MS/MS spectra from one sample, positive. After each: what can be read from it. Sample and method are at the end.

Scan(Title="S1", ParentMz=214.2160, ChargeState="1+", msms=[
    (88.0756, 1, "C4H10NO+ loss of C9H18"),
    (102.0908, 2, "C5H12NO+ loss of C8H16"),
    (116.1065, 1, "C6H14NO+ loss of C7H14"),
    (211.0542, 1),
    (214.2158, 100, "C13H28NO+ (precursor)")
])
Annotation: Ion C13H28NO+, likely [M+H]+ of C13H27NO; structure open. Likely class: Fatty Acyls. RT 9.4 min.
Possible structures for C13H27NO [M+H]+ (probability): Tridecanamide, CCCCCCCCCCCCC(N)=O (0.13) | N-methyldodecanamide, CCCCCCCCCCCC(=O)NC (0.06) | something else (0.81)

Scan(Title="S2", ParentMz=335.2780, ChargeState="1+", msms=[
    (57.0704, 6, "C4H9+"),
    (71.0851, 18, "C5H11+"),
    (73.0643, 2),
    (83.0850, 3),
    (85.1006, 26, "C6H13+"),
    (89.0592, 100),
    (90.0625, 4),
    (97.1004, 3),
    (99.1162, 2),
    (107.0698, 12, "C4H11O3+"),
    (109.1002, 2),
    (130.0860, 3),
    (133.0854, 54),
    (134.0886, 3),
    (151.0960, 9, "C6H15O4+ loss of C12H24O"),
    (177.1116, 8),
    (195.1220, 19, "C8H19O5+ loss of C10H20"),
    (317.2460, 3)
])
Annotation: Ion C18H39O5+, likely [M+H]+ of C18H38O5; structure open. Likely class: Organooxygen compounds. RT 9.5 min.
Possible structures for C18H38O5 [M+H]+ (probability): 2-[2-[2-(2-decoxyethoxy)ethoxy]ethoxy]ethanol, CCCCCCCCCCOCCOCCOCCOCCO (0.30) | 2-[2-[2-[2-(3-methylnonoxy)ethoxy]ethoxy]ethoxy]ethanol, CCCCCCC(C)CCOCCOCCOCCOCCO (0.07) | 2-[2-[2-[2-(8-methylnonoxy)ethoxy]ethoxy]ethoxy]ethanol, CC(C)CCCCCCCOCCOCCOCCOCCO (0.06) | 2-[2-[2-[2-(7-methylnonoxy)ethoxy]ethoxy]ethoxy]ethanol, CCC(C)CCCCCCOCCOCCOCCOCCO (0.03) | something else (0.54)

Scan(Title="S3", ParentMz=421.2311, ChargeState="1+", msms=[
    (146.9814, 41, "C2H5NaO4P+"),
    (203.0439, 11, "C6H13NaO4P+"),
    (221.0544, 18, "C6H15NaO5P+"),
    (321.1428, 75, "C12H27NaO6P+ loss of C6H12O"),
    (322.1463, 9),
    (421.2313, 100, "C18H39NaO7P+ (precursor)")
])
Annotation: Ion C18H39NaO7P+, likely [M+Na]+ of C18H39O7P; structure open. Likely class: Organic phosphoric acids and derivatives. RT 9.6 min.
Possible structures for C18H39O7P [M+Na]+ (probability): Tri(butoxyethyl)phosphate, CCCCOCCOP(=O)(OCCOCCCC)OCCOCCCC (0.17) | something else (0.83)

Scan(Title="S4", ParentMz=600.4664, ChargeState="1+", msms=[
    (59.0469, 23),
    (59.0499, 64, "C3H7O+"),
    (83.0858, 6, "C6H11+"),
    (93.0122, 3),
    (98.0622, 3),
    (101.0958, 34, "C6H13O+"),
    (105.0331, 3),
    (115.0753, 6, "C6H11O2+"),
    (117.0906, 100, "C6H13O2+"),
    (127.1233, 3),
    (134.9371, 3),
    (159.1378, 14, "C9H19O2+"),
    (175.1324, 19, "C9H19O3+"),
    (192.8705, 3),
    (233.1753, 7),
    (295.1745, 3),
    (298.9640, 3),
    (582.1559, 3)
])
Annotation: Ion C30H66NO10+, likely [M+NH4]+ of C30H62O10; structure open. Likely class: Organooxygen compounds. RT 9.6 min.

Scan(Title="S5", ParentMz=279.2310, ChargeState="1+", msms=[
    (67.0538, 6, "C5H7+"),
    (81.0694, 20, "C6H9+ loss of C12H22O2"),
    (95.0850, 30, "C7H11+ loss of C11H20O2"),
    (107.0850, 7, "C8H11+ loss of C10H20O2"),
    (109.1006, 29, "C8H13+ loss of C10H18O2"),
    (121.1007, 11, "C9H13+ loss of C9H18O2"),
    (123.1163, 22, "C9H15+ loss of C9H16O2"),
    (135.1163, 10, "C10H15+ loss of C8H16O2"),
    (137.1320, 11, "C10H17+ loss of C8H14O2"),
    (147.1163, 5, "C11H15+ loss of C7H16O2"),
    (149.0956, 6, "C10H13O+ loss of C8H18O"),
    (149.1320, 6, "C11H17+ loss of C7H14O2"),
    (219.2098, 6),
    (223.1671, 5),
    (243.2099, 8, "C18H27+ loss of 2 H2O"),
    (261.1834, 6),
    (261.2203, 18, "C18H29O+ loss of H2O"),
    (279.2309, 100, "C18H31O2+ (precursor)")
])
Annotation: Level 3: C18H30O2 | [M+H]+ | FA 18:3 or isomer. Compound class: fatty acid. RT 9.7 min.

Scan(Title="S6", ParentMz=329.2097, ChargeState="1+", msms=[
    (187.1111, 100, "C13H15O+ loss of C8H14O2"),
    (188.1144, 13),
    (199.1110, 4),
    (213.1267, 4),
    (227.1423, 8, "C16H19O+ loss of C5H10O2"),
    (269.1891, 22, "C19H25O+ loss of C2H4O2"),
    (270.1924, 5),
    (287.1996, 3),
    (329.2108, 24, "C21H29O3+ (precursor)")
])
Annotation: Composition C21H29O3+; not identified further. Likely class: Prenol lipids. RT 10.0 min.

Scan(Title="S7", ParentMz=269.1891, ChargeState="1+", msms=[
    (95.0850, 3, "C7H11+ loss of C12H14O"),
    (158.1534, 1),
    (171.0798, 1, "C12H11O+ loss of C7H14"),
    (175.1112, 2, "C12H15O+ loss of C7H10"),
    (213.1267, 3, "C15H17O+ loss of C4H8"),
    (227.1424, 4, "C16H19O+ loss of C3H6"),
    (269.1891, 100, "C19H25O+ (precursor)")
])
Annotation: Composition C19H25O+; not identified further. RT 10.0 min.

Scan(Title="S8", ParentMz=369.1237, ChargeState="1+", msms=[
    (81.0692, 1, "C6H9+"),
    (95.0851, 2, "C7H11+"),
    (109.1007, 3, "C8H13+"),
    (121.1007, 1, "C9H13+"),
    (125.0959, 1, "C8H13O+"),
    (141.0907, 1),
    (166.0771, 2, "C13H10+•"),
    (173.1170, 1),
    (181.1003, 1, "C14H13+ loss of C7H9O4P"),
    (199.1124, 1),
    (256.1231, 1, "C20H16+•"),
    (261.0665, 4, "C14H14O3P+ loss of C7H8O"),
    (277.2169, 1),
    (279.0769, 1, "C14H16O4P+ loss of C7H6"),
    (324.3250, 2),
    (327.0768, 2, "C18H16O4P+ loss of C3H6"),
    (351.2315, 1),
    (369.1235, 100, "C21H22O4P+ (precursor)")
])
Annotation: Ion C21H22O4P+, likely [M+H]+ of C21H21O4P; structure open. RT 10.0 min.
Possible structures for C21H21O4P [M+H]+ (probability): Tris(4-methylphenyl) phosphate, Cc1ccc(OP(=O)(Oc2ccc(C)cc2)Oc2ccc(C)cc2)cc1 (0.29) | Tri-o-tolyl phosphate, Cc1ccccc1OP(=O)(Oc1ccccc1C)Oc1ccccc1C (0.20) | Tri-m-Tolyl Phosphate, Cc1cccc(OP(=O)(Oc2cccc(C)c2)Oc2cccc(C)c2)c1 (0.13) | something else (0.38)

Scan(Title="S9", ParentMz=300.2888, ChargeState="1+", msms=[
    (62.0603, 100, "C2H8NO+"),
    (71.0855, 6, "C5H11+"),
    (81.0696, 6, "C6H9+"),
    (83.0852, 7, "C6H11+"),
    (85.1007, 10, "C6H13+"),
    (95.0851, 11, "C7H11+"),
    (109.1003, 9, "C8H13+ loss of C10H25NO2"),
    (239.2353, 6),
    (277.0056, 6),
    (282.2777, 23, "C18H36NO+ loss of H2O"),
    (283.2621, 78, "C18H35O2+ loss of NH3"),
    (287.9975, 6),
    (300.2926, 41)
])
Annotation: [M+H]+ of Palmitoylethanolamide (C18H37NO2); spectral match. CCCCCCCCCCCCCCCC(=O)NCCO Lipid shorthand: NAE 16:0. Chain isomers are possible. Belongs to Carboximidic acids and derivatives. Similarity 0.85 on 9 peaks. RT 10.2 min.

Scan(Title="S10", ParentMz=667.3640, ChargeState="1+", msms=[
    (125.0954, 3),
    (203.1272, 7, "C10H19O4+"),
    (225.1091, 16, "C10H18NaO4+"),
    (443.2622, 8, "C23H39O8+"),
    (465.2442, 100, "C23H38NaO8+"),
    (466.2476, 7),
    (667.3597, 37, "C33H56NaO12+ (precursor)")
])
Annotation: Ion C33H56NaO12+, likely [M+Na]+ of C33H56O12; structure open. RT 10.2 min.
Possible structures for C33H56O12 [M+Na]+ (probability): COC(=O)CCCCCCCC(=O)OCC(COC(=O)CCCCCCCC(=O)OC)OC(=O)CCCCCCCC(=O)OC (in silico) (0.20) | something else (0.80)

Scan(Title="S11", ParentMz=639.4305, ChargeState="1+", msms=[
    (86.0961, 23, "C5H12N+"),
    (97.0630, 9),
    (100.1116, 77, "C6H14N+"),
    (172.1315, 12),
    (176.1616, 6),
    (206.8186, 5),
    (213.0211, 6),
    (214.1412, 7),
    (228.1574, 17),
    (285.2162, 100, "C15H29N2O3+"),
    (286.2178, 6),
    (299.2320, 57, "C16H31N2O3+"),
    (313.2101, 12, "C16H29N2O4+"),
    (327.2262, 60, "C17H31N2O4+"),
    (330.7577, 7),
    (561.9150, 6),
    (571.3178, 7),
    (611.4300, 10)
])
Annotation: Ion C33H59N4O8+, likely [M+H]+ of C33H58N4O8; structure open. Likely class: Peptidomimetics. RT 10.3 min.
Possible structures for C33H58N4O8 [M+H]+ (probability): Sporidesmolide-I, CC(C)CC1N=C(O)C(C(C)C)N=C(O)C(C(C)C)OC(=O)C(CC(C)C)N(C)C(=O)C(C(C)C)N=C(O)C(C(C)C)OC1=O (0.30) | CC(C)CC1NC(=O)C(C(C)C)NC(=O)CC(C)COC(=O)C(CC(C)C)N(C)C(=O)C(C(C)C)NC(=O)C(C(C)C)OC1=O (0.15) | something else (0.55)

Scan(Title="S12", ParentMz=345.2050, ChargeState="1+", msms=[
    (95.0851, 20, "C7H11+"),
    (107.0853, 29, "C8H11+"),
    (109.1006, 19, "C8H13+"),
    (123.0796, 24, "C8H11O+"),
    (147.0801, 23, "C10H11O+ loss of C11H18O3"),
    (165.0906, 78, "C10H13O2+ loss of C11H16O2"),
    (219.1012, 20, "C13H15O3+ loss of C8H14O"),
    (251.0828, 21),
    (257.0722, 23),
    (266.1056, 25),
    (269.1526, 52, "C18H21O2+ loss of C3H8O2"),
    (275.0833, 20),
    (285.1842, 100, "C19H25O2+ loss of C2H4O2"),
    (309.1848, 21),
    (327.1937, 78, "C21H27O3+ loss of H2O"),
    (327.2300, 22),
    (327.2586, 27),
    (345.2058, 50, "C21H29O4+ (precursor)")
])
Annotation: Composition C21H29O4+; not identified further. RT 10.4 min.

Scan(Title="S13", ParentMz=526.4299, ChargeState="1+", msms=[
    (59.0494, 100, "C3H7O+"),
    (78.9144, 6),
    (83.0849, 16, "C6H11+"),
    (99.0802, 6, "C6H11O+"),
    (101.0648, 5),
    (101.0957, 79, "C6H13O+"),
    (110.8441, 6),
    (115.0742, 10, "C6H11O2+"),
    (117.0906, 74, "C6H13O2+"),
    (133.0850, 14),
    (157.1211, 6, "C9H17O2+"),
    (159.1370, 33, "C9H19O2+"),
    (175.1317, 12, "C9H19O3+"),
    (177.1102, 5),
    (183.2349, 5),
    (190.8129, 5),
    (440.7807, 5),
    (490.3192, 15)
])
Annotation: Ion C27H60NO8+, likely [M+NH4]+ of C27H56O8; structure open. Likely class: Organooxygen compounds. RT 10.5 min.

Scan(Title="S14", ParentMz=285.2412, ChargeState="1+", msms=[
    (81.0696, 24, "C6H9+"),
    (83.0852, 18, "C6H11+"),
    (95.0852, 33, "C7H11+ loss of C10H22O3"),
    (97.1008, 19, "C7H13+ loss of C10H20O3"),
    (109.1008, 30, "C8H13+ loss of C9H20O3"),
    (121.1009, 18, "C9H13+ loss of C8H20O3"),
    (123.1166, 19, "C9H15+ loss of C8H18O3"),
    (133.1008, 20, "C10H13+ loss of C7H20O3"),
    (135.1166, 20, "C10H15+ loss of C7H18O3"),
    (147.1165, 19, "C11H15+ loss of C6H18O3"),
    (151.1477, 16, "C11H19+ loss of C6H14O3"),
    (161.1320, 21),
    (197.1323, 22),
    (217.1945, 100, "C16H25+ loss of CH8O3"),
    (235.2050, 61, "C16H27O+ loss of CH6O2"),
    (239.1781, 25),
    (267.1738, 17),
    (267.2107, 16)
])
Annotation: Composition C17H33O3+; not identified further. RT 10.5 min.

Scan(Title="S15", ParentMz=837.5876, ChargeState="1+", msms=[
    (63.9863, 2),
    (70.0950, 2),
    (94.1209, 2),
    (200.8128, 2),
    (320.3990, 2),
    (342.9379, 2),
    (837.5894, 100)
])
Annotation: Unknown. RT 10.5 min.

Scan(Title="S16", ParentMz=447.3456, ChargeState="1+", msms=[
    (81.0694, 12, "C6H9+"),
    (83.0853, 15, "C6H11+"),
    (95.0851, 26, "C7H11+"),
    (97.1005, 14, "C7H13+"),
    (109.1007, 34, "C8H13+"),
    (121.1007, 17, "C9H13+"),
    (123.0791, 13, "C8H11O+"),
    (123.1163, 24, "C9H15+"),
    (133.1004, 13, "C10H13+"),
    (135.1156, 14, "C10H15+"),
    (149.1321, 19, "C11H17+"),
    (169.0855, 62, "C9H13O3+"),
    (183.1013, 18, "C10H15O3+"),
    (363.2856, 12),
    (389.3043, 39, "C25H41O3+ loss of C3H6O"),
    (403.3194, 100, "C26H43O3+ loss of C2H4O"),
    (411.3220, 13),
    (429.3353, 31, "C28H45O3+ loss of H2O")
])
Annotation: Composition C28H47O4+; not identified further. RT 10.7 min.

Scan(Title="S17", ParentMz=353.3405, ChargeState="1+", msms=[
    (69.0695, 48, "C5H9+"),
    (81.0695, 18, "C6H9+"),
    (83.0851, 44, "C6H11+"),
    (95.0851, 44, "C7H11+"),
    (97.1008, 55, "C7H13+"),
    (109.1008, 100, "C8H13+"),
    (111.1165, 64, "C8H15+"),
    (123.1165, 76, "C9H15+"),
    (125.1322, 21, "C9H17+"),
    (127.1114, 18, "C8H15O+"),
    (135.1167, 17, "C10H15+"),
    (137.1322, 49, "C10H17+"),
    (149.1321, 32, "C11H17+"),
    (151.1478, 61, "C11H19+"),
    (163.1479, 12, "C12H19+ loss of C11H26O2"),
    (165.1636, 18, "C12H21+ loss of C11H24O2"),
    (191.1791, 36, "C14H23+ loss of C9H22O2"),
    (193.1946, 12, "C14H25+ loss of C9H20O2")
])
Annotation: Ion C23H45O2+, likely [M+H]+ of C23H44O2; structure open. RT 10.9 min.

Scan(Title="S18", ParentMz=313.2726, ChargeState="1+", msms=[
    (57.0704, 39, "C4H9+"),
    (71.0854, 52, "C5H11+"),
    (81.0694, 50, "C6H9+"),
    (83.0851, 54, "C6H11+"),
    (85.1009, 49, "C6H13+"),
    (95.0851, 87, "C7H11+"),
    (97.1007, 48, "C7H13+"),
    (109.1007, 78, "C8H13+"),
    (111.1161, 26, "C8H15+"),
    (119.0849, 23, "C9H11+ loss of C10H26O3"),
    (121.1005, 43, "C9H13+ loss of C10H24O3"),
    (123.1164, 46, "C9H15+ loss of C10H22O3"),
    (133.1009, 41, "C10H13+ loss of C9H24O3"),
    (149.1315, 25, "C11H17+ loss of C8H20O3"),
    (161.1316, 26, "C12H17+ loss of C7H20O3"),
    (245.2258, 100, "C18H29+ loss of CH8O3"),
    (257.2685, 45),
    (263.2374, 52)
])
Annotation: Composition C19H37O3+; not identified further. Likely class: Fatty Acyls. RT 11.0 min.

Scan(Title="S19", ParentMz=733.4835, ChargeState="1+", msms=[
    (129.1272, 1, "C8H17O+"),
    (169.1193, 1, "C8H18NaO2+"),
    (195.0619, 1),
    (298.3056, 2),
    (305.1720, 2, "C16H26NaO4+"),
    (311.0902, 1),
    (323.1814, 25, "C16H28NaO5+"),
    (324.1858, 3),
    (433.2907, 20, "C24H42NaO5+"),
    (434.2933, 3),
    (451.2998, 2),
    (605.3630, 13, "C32H54NaO9+ loss of C8H16O"),
    (606.3608, 3),
    (644.0599, 1),
    (727.9382, 1),
    (733.4825, 100, "C40H70NaO10+ (precursor)")
])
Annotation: Ion C40H70NaO10+, likely [M+Na]+ of C40H70O10; structure open. RT 11.1 min.

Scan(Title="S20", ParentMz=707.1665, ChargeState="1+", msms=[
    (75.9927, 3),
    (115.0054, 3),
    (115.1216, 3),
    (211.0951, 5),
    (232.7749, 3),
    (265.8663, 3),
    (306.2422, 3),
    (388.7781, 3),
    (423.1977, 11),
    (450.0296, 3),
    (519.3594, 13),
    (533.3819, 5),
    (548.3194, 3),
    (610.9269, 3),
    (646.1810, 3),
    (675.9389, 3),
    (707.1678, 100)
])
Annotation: Unknown. RT 11.3 min.

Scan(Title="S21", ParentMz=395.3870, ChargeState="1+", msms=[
    (69.0694, 56, "C5H9+"),
    (71.0854, 11, "C5H11+"),
    (81.0694, 20, "C6H9+"),
    (83.0850, 59, "C6H11+"),
    (85.1005, 13, "C6H13+"),
    (95.0849, 40, "C7H11+"),
    (97.1007, 65, "C7H13+"),
    (109.1007, 100, "C8H13+"),
    (111.1163, 65, "C8H15+"),
    (121.1003, 11, "C9H13+"),
    (123.1163, 69, "C9H15+"),
    (125.1320, 22, "C9H17+"),
    (127.1114, 17, "C8H15O+"),
    (137.1320, 44, "C10H17+"),
    (149.1321, 24, "C11H17+"),
    (151.1477, 59, "C11H19+"),
    (165.1634, 25, "C12H21+"),
    (191.1786, 21, "C14H23+")
])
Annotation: Ion C26H51O2+, likely [M+H]+ of C26H50O2; structure open. RT 11.3 min.

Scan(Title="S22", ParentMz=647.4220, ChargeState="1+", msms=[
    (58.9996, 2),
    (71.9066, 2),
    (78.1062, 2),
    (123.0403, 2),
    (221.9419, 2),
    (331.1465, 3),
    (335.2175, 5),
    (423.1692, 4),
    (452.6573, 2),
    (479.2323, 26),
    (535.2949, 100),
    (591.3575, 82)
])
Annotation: No confident match or formula. RT 11.9 min.

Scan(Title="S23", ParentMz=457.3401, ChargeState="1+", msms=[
    (120.9656, 70),
    (138.9760, 2),
    (233.0905, 100, "C8H19NaO4P+"),
    (251.1010, 12),
    (274.1171, 3),
    (345.2152, 66, "C16H35NaO4P+ loss of C8H16"),
    (363.2261, 6),
    (457.3464, 49)
])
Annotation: Neutral formula C24H51O4P ([M+Na]+); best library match Tris(2-ethylhexyl)phosphate, SMILES C(C)CCC(CC)COP(=O)(OCC(CC)CCCC)OCC(CC)CCCC. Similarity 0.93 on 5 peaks. RT 12.0 min.

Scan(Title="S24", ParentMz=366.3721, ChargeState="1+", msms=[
    (69.0695, 14, "C5H9+"),
    (81.0696, 15, "C6H9+"),
    (83.0852, 23, "C6H11+"),
    (95.0853, 20, "C7H11+"),
    (97.1007, 31, "C7H13+"),
    (100.0752, 12, "C5H10NO+"),
    (109.1009, 17, "C8H13+"),
    (111.1164, 26, "C8H15+"),
    (114.0908, 17, "C6H12NO+"),
    (121.1007, 13, "C9H13+"),
    (128.1066, 17, "C7H14NO+"),
    (135.1165, 21, "C10H15+"),
    (142.1222, 15, "C8H16NO+"),
    (149.1320, 23, "C11H17+"),
    (163.1477, 12, "C12H19+"),
    (331.3349, 53, "C24H43+ loss of H2O + NH3"),
    (349.3453, 50, "C24H45O+ loss of NH3"),
    (366.3719, 100, "C24H48NO+ (precursor)")
])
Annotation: Ion C24H48NO+, likely [M+H]+ of C24H47NO; structure open. Likely class: Fatty Acyls. RT 12.2 min.

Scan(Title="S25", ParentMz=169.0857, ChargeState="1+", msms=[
    (81.0696, 4, "C6H9+ loss of C3H4O3"),
    (95.0847, 4, "C7H11+ loss of C2H2O3"),
    (105.0693, 2, "C8H9+ loss of CH2O2 + H2O"),
    (107.0848, 2, "C8H11+ loss of CH2O3"),
    (109.0283, 3, "C6H5O2+ loss of C3H8O"),
    (109.0644, 14, "C7H9O+ loss of C2H4O2"),
    (111.0432, 5, "C6H7O2+ loss of C3H6O"),
    (123.0801, 13, "C8H11O+ loss of CH2O2"),
    (123.1172, 2),
    (125.0597, 1, "C7H9O2+ loss of C2H4O"),
    (127.0384, 3, "C6H7O3+ loss of C3H6"),
    (127.0751, 13, "C7H11O2+ loss of C2H2O"),
    (137.0236, 2),
    (137.0590, 2, "C8H9O2+ loss of CH4O"),
    (141.0544, 9, "C7H9O3+ loss of C2H4"),
    (141.0906, 9, "C8H13O2+ loss of CO"),
    (151.0748, 20, "C9H11O2+ loss of H2O"),
    (169.0854, 100, "C9H13O3+ (precursor)")
])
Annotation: Ion C9H13O3+, likely [M+H]+ of C9H12O3; structure open. RT 14.7 min.
Possible structures for C9H12O3 [M+H]+ (probability): 3-methyl-2-(3-oxobutyl)-2H-furan-5-one, CC(=O)CCC1OC(=O)C=C1C (0.11) | 3,5-dimethyl-5-(2-oxopropyl)furan-2-one, CC(=O)CC1(C)C=C(C)C(=O)O1 (0.04) | 8-oxaspiro[4.5]decane-7,9-dione, O=C1CC2(CCCC2)CC(=O)O1 (0.03) | something else (0.82)

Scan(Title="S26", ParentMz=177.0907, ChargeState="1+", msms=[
    (93.0696, 2, "C7H9+ loss of C4H4O2"),
    (121.0641, 3, "C8H9O+ loss of C3H4O"),
    (121.1006, 3, "C9H13+ loss of C2O2"),
    (128.9507, 4),
    (131.0851, 5, "C10H11+ loss of CH2O2"),
    (133.1006, 2, "C10H13+ loss of CO2"),
    (135.0800, 5, "C9H11O+ loss of C2H2O"),
    (145.0285, 2),
    (146.9612, 2),
    (149.0112, 3),
    (149.0229, 2),
    (149.0594, 7, "C9H9O2+ loss of C2H4"),
    (149.0956, 7, "C10H13O+ loss of CO"),
    (153.9369, 5),
    (159.0434, 3),
    (159.0799, 14, "C11H11O+ loss of H2O"),
    (167.0219, 4),
    (177.0902, 100, "C11H13O2+ (precursor)")
])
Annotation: Composition C11H13O2+; not identified further. RT 14.9 min.

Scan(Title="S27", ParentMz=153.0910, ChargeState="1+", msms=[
    (81.0701, 3, "C6H9+ loss of C3H4O2"),
    (83.0494, 3, "C5H7O+ loss of C4H6O"),
    (93.0694, 8, "C7H9+ loss of C2H4O2"),
    (95.0495, 4, "C6H7O+ loss of C3H6O"),
    (97.0646, 8, "C6H9O+ loss of C3H4O"),
    (107.0490, 6, "C7H7O+ loss of C2H6O"),
    (107.0851, 14, "C8H11+ loss of CH2O2"),
    (109.0649, 5, "C7H9O+ loss of C2H4O"),
    (109.1012, 6, "C8H13+ loss of CO2"),
    (111.0435, 21, "C6H7O2+ loss of C3H6"),
    (111.0800, 14, "C7H11O+ loss of C2H2O"),
    (125.0593, 34, "C7H9O2+ loss of C2H4"),
    (125.0959, 7, "C8H13O+ loss of CO"),
    (132.9816, 2),
    (135.0435, 10),
    (135.0798, 13, "C9H11O+ loss of H2O"),
    (135.1171, 7),
    (153.0904, 100, "C9H13O2+ (precursor)")
])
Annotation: Composition C9H13O2+; not identified further. RT 15.1 min.

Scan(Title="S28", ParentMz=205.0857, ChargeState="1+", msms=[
    (53.0224, 2),
    (135.0414, 2),
    (135.0794, 4, "C9H11O+ loss of C3H2O2"),
    (145.0649, 5, "C10H9O+ loss of C2H4O2"),
    (145.1010, 6),
    (149.0593, 6, "C9H9O2+ loss of C3H4O"),
    (149.0958, 5, "C10H13O+ loss of C2O2"),
    (159.0798, 6, "C11H11O+ loss of CH2O2"),
    (159.1165, 6),
    (163.0752, 7, "C10H11O2+ loss of C2H2O"),
    (163.1113, 4),
    (177.0540, 7, "C10H9O3+ loss of C2H4"),
    (177.0904, 8, "C11H13O2+ loss of CO"),
    (177.1267, 6),
    (187.0389, 4),
    (187.0747, 12, "C12H11O2+ loss of H2O"),
    (187.1115, 5),
    (205.0848, 100, "C12H13O3+ (precursor)")
])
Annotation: Composition C12H13O3+; not identified further. RT 15.3 min.

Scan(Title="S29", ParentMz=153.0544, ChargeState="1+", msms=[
    (79.0540, 4, "C6H7+ loss of C2H2O3"),
    (81.0697, 3, "C6H9+ loss of C2O3"),
    (93.0692, 3),
    (95.0850, 3),
    (97.0642, 6, "C6H9O+ loss of C2O2"),
    (107.0484, 7, "C7H7O+ loss of CH2O2"),
    (107.0848, 10),
    (109.0640, 5, "C7H9O+ loss of CO2"),
    (109.1004, 6),
    (111.0433, 18, "C6H7O2+ loss of C2H2O"),
    (111.0798, 11),
    (121.0273, 3, "C7H5O2+ loss of CH4O"),
    (125.0592, 27, "C7H9O2+ loss of CO"),
    (125.0951, 7),
    (135.0436, 14, "C8H7O2+ loss of H2O"),
    (135.0799, 10),
    (135.1158, 4),
    (153.0558, 100, "C8H9O3+ (precursor)")
])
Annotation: Composition C8H9O3+; not identified further. RT 15.8 min.

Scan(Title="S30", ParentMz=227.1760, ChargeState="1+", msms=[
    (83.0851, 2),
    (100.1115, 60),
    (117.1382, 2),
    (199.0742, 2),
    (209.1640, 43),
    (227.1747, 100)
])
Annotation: No annotation. RT 15.9 min.

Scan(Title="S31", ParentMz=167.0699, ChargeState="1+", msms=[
    (79.0539, 6, "C6H7+ loss of C3H4O3"),
    (93.0695, 4, "C7H9+ loss of C2H2O3"),
    (107.0486, 6, "C7H7O+ loss of C2H4O2"),
    (107.0850, 8),
    (109.0641, 3, "C7H9O+ loss of C2H2O2"),
    (111.0439, 3, "C6H7O2+ loss of C3H4O"),
    (121.0646, 14, "C8H9O+ loss of CH2O2"),
    (121.1008, 5),
    (123.0805, 4, "C8H11O+ loss of CO2"),
    (125.0591, 9, "C7H9O2+ loss of C2H2O"),
    (125.0959, 4),
    (135.0437, 3, "C8H7O2+ loss of CH4O"),
    (139.0385, 3, "C7H7O3+ loss of C2H4"),
    (139.0751, 14, "C8H11O2+ loss of CO"),
    (149.0233, 4),
    (149.0594, 13, "C9H9O2+ loss of H2O"),
    (149.0955, 10),
    (167.0705, 100)
])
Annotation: Composition C9H11O3+; not identified further. RT 15.9 min.

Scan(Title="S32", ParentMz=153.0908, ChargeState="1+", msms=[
    (81.0699, 5, "C6H9+ loss of C3H4O2"),
    (93.0696, 5, "C7H9+ loss of C2H4O2"),
    (95.0484, 2, "C6H7O+ loss of C3H6O"),
    (97.0643, 7, "C6H9O+ loss of C3H4O"),
    (107.0487, 10, "C7H7O+ loss of C2H6O"),
    (107.0849, 9, "C8H11+ loss of CH2O2"),
    (109.0643, 7, "C7H9O+ loss of C2H4O"),
    (109.1007, 5, "C8H13+ loss of CO2"),
    (111.0435, 20, "C6H7O2+ loss of C3H6"),
    (111.0799, 11, "C7H11O+ loss of C2H2O"),
    (121.0278, 4),
    (125.0231, 3),
    (125.0592, 38, "C7H9O2+ loss of C2H4"),
    (125.0956, 5, "C8H13O+ loss of CO"),
    (135.0436, 15),
    (135.0800, 12, "C9H11O+ loss of H2O"),
    (135.1160, 7),
    (153.0904, 100, "C9H13O2+ (precursor)")
])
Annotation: Composition C9H13O2+; not identified further. RT 15.9 min.

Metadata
Source given for the study: environmental samples
Mass spectrometer: LTQ Orbitrap Elite
Sample: method: LC-MS/MS positive mode, LTQ Orbitrap Elite; material: aerosol; site: Imperial Beach; latitude and longitude as deposited: 32.58 N, 117.13 W; setting: coastal air
Project: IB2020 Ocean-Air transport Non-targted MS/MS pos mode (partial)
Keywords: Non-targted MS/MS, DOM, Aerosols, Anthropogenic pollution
